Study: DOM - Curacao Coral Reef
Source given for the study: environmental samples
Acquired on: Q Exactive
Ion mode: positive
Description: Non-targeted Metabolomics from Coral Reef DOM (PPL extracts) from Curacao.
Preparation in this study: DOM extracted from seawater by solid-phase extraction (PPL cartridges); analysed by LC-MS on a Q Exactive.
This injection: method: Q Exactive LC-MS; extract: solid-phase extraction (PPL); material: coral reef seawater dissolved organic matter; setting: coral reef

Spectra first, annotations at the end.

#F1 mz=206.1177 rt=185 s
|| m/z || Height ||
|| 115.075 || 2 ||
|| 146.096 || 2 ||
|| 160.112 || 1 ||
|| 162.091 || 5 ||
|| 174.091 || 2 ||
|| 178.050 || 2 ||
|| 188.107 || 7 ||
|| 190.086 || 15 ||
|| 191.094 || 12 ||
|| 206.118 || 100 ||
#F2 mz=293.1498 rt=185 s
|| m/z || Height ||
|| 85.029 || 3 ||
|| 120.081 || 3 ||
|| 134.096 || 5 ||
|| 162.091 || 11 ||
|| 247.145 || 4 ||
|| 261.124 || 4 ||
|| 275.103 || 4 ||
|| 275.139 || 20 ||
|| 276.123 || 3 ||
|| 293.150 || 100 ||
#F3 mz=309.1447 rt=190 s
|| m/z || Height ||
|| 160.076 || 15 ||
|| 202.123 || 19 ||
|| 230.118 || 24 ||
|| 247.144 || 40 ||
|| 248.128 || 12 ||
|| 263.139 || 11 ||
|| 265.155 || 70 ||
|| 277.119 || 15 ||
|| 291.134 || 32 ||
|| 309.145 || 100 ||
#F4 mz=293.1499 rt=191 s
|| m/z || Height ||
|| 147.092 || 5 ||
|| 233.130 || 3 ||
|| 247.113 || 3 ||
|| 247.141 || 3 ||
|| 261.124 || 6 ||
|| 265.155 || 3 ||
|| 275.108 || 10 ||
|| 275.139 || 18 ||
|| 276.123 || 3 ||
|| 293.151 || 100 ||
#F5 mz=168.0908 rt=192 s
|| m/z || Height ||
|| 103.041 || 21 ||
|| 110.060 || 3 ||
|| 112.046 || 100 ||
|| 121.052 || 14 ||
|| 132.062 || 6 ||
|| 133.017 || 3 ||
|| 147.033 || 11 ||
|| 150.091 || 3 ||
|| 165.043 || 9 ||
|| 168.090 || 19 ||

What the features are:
F1 (206.1177): Composition C12H16NO2+; not identified further.
Fragment ions: m/z 206.118 precursor; m/z 191.094 C11H13NO2+•; m/z 190.086 C11H12NO2+ (CH4 lost); m/z 188.107 C12H14NO+ (H2O lost); m/z 174.091 C11H12NO+ (CH4O lost); m/z 162.091 C10H12NO+ (C2H4O lost); m/z 160.112 C11H14N+ (CH2O2 lost); m/z 146.096 C10H12N+ (C2H4O2 lost); m/z 115.075 C6H11O2+ (C6H5N lost)
F2 (293.1498): Ion C15H21N2O4+, likely [M+H]+ of C15H20N2O4; structure open. Estimated probability 0.79.
Fragment ions: m/z 293.150 precursor; m/z 276.123 C15H18NO4+ (NH3 lost); m/z 275.139 C15H19N2O3+ (H2O lost); m/z 261.124 C14H17N2O3+ (CH4O lost); m/z 162.091 C10H12NO+; m/z 134.096 C9H12N+; m/z 120.081 C8H10N+; m/z 85.029 C4H5O2+
F3 (309.1447): Composition C15H21N2O5+; not identified further. Estimated probability 1.00.
Fragment ions: m/z 309.145 precursor; m/z 291.134 C15H19N2O4+ (H2O lost); m/z 277.119 C14H17N2O4+ (CH4O lost); m/z 265.155 C14H21N2O3+ (CO2 lost); m/z 263.139 C14H19N2O3+ (CH2O2 lost); m/z 248.128 C14H18NO3+ (CH3NO2 lost); m/z 247.144 C14H19N2O2+ (CH2O3 lost); m/z 230.118 C14H16NO2+ (CH5NO3 lost); m/z 202.123 C13H16NO+; m/z 160.076 C10H10NO+
F4 (293.1499): Composition C15H21N2O4+; not identified further. Possibly formed in the source.
Fragment ions: m/z 293.151 precursor; m/z 276.123 C15H18NO4+ (NH3 lost); m/z 275.139 C15H19N2O3+ (H2O lost); m/z 265.155 C14H21N2O3+ (CO lost); m/z 261.124 C14H17N2O3+ (CH4O lost); m/z 147.092 C9H11N2+
F5 (168.0908): No confident match or formula.
